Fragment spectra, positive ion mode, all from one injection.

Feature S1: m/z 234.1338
WEAK [up to 10%]:
199.0971 [C10H15O4+ loss of H2O + NH3] 129.0550 [C6H9O3+] 89.0598 [C4H9O2+] 174.0844 101.0598
STRONG [over 10%]:
217.1073 [C10H17O5+ loss of NH3] 173.0812 [C8H13O4+ loss of C2H7NO] 155.0705 [C8H11O3+ loss of C2H9NO2] 111.0442 [C6H7O2+] 218.1109
-> The ion is C10H20NO5+. Confidence 1.00. Observed at 165 s.

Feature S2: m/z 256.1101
WEAK [up to 10%]:
139.0312 [C8H8Cl+] 166.0420 [C9H9ClN+ loss of C4H10O2] 131.0732 184.0527 [C9H11ClNO+ loss of C4H8O] 256.1099 [C13H19ClNO2+ (precursor)] 72.0811 [C4H10N+]
STRONG [over 10%]:
238.0994 [C13H17ClNO+ loss of H2O] 240.0964 239.1029 167.0499 [C9H10ClN+•]
-> Radafaxine, C13H18ClNO2, [M+H]+, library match (level 2). SMILES CC1NC(C)(C)COC1(O)c1cccc(Cl)c1 The isomer hydroxybupropion (CC(NC(C)(C)CO)C(=O)c1cccc(Cl)c1) fits about as well. (Organoheterocyclic compounds / Oxazinanes). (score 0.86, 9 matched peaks). Observed at 164 s.

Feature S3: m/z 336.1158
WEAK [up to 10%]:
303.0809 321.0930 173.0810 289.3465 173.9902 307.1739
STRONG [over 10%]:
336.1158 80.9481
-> Unknown. Observed at 188 s.

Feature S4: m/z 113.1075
WEAK [up to 10%]:
80.0347 97.0842 90.9477 79.0544 68.0498 [C4H6N+ loss of C2H7N] 56.0500 [C3H6N+ loss of C3H7N] 71.0688 97.0648 86.0712 86.0603 69.0704 81.0576 55.0547 78.0290 94.0650
STRONG [over 10%]:
96.0809 [C6H10N+ loss of NH3] 70.0655 [C4H8N+ loss of C2H5N] 71.0295 113.1075 [C6H13N2+ (precursor)] 72.9375 72.0811 [C4H10N+ loss of C2H3N] 85.0762 [C4H9N2+ loss of C2H4] 58.0656 [C3H8N+ loss of C3H5N] 69.0451 [C3H5N2+ loss of C3H8]
-> The ion is C6H13N2+. Confidence 1.00. Observed at 181 s.

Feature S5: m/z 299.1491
WEAK [up to 10%]:
87.0441 [C4H7O2+] 103.0391 [C4H7O3+] 136.0841 99.0441 [C5H7O2+] 61.0289 [C2H5O2+] 119.0858 [C9H11+] 57.0341 [C3H5O+] 71.0495 [C4H7O+] 70.0372 108.0890 55.0184 55.0547
STRONG [over 10%]:
135.0808 [C9H11O+] 69.0339 [C4H5O+] 107.0857 [C8H11+] 129.0549 [C6H9O3+] 83.0493 [C5H7O+] 85.0286 [C4H5O2+] 111.0443 [C6H7O2+] 147.0655 [C6H11O4+] 165.0760 [C6H13O5+]
-> Likely formula C15H22O6 ([M+H]+, ion C15H23O6+). Confidence 0.98. Observed at 175 s.
Ranked candidates for C15H22O6 [M+H]+: Cc1ccc(C2OCC(O)C(C(O)C(O)CO)O2)cc1C: 0.14; Cc1ccc(C2OC(CO)C(O)C(C(O)CO)O2)cc1C: 0.11; Cc1ccc(C2OCC(O)C(C(O)C(O)CO)O2)c(C)c1: 0.05; none of these: 0.70

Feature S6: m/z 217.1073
WEAK [up to 10%]:
55.0548 [C4H7+] 199.0969 [C10H15O4+ loss of H2O] 156.0738 174.0845 112.0476 127.0756 [C7H11O2+ loss of C3H6O3] 85.0649
STRONG [over 10%]:
155.0705 [C8H11O3+ loss of C2H6O2] 173.0812 [C8H13O4+ loss of C2H4O] 217.1073 [C10H17O5+ (precursor)] 111.0442 [C6H7O2+] 129.0549 [C6H9O3+ loss of C4H8O2] 101.0598 [C5H9O2+] 83.0493 [C5H7O+] 89.0598 [C4H9O2+]
-> The ion is C10H17O5+. Confidence 0.99. Observed at 164 s.

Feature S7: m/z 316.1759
WEAK [up to 10%]:
136.0841 103.0391 [C4H7O3+] 61.0289 [C2H5O2+] 87.0442 [C4H7O2+] 99.0442 [C5H7O2+] 130.0582 57.0340 126.1283 181.0239
STRONG [over 10%]:
135.0808 [C9H11O+] 69.0339 [C4H5O+] 165.0760 [C6H13O5+] 129.0549 [C6H9O3+] 147.0655 [C6H11O4+] 107.0857 [C8H11+] 111.0442 [C6H7O2+] 83.0493 [C5H7O+] 85.0286 [C4H5O2+]
-> Likely formula C15H22O6 ([M+NH4]+, ion C15H26NO6+). Confidence 0.97. Observed at 177 s.

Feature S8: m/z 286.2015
WEAK [up to 10%]:
86.0319 97.1012 [C7H13+]
STRONG [over 10%]:
85.0286 [C4H5O2+] 286.2015 [C15H28NO4+ (precursor)] 227.1280 [C12H19O4+ loss of C3H9N] 60.0813 [C3H10N+]
-> Lipid: CAR 8:1 (C15H27NO4, [M+H]+). The chain is known only by its carbons and double bonds. Observed at 189 s.

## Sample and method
Organism or sample type: Homo sapiens
MS platform: Q Exactive
Material: serum
Project: U19 T1000 Serum Untargeted Metabolomics
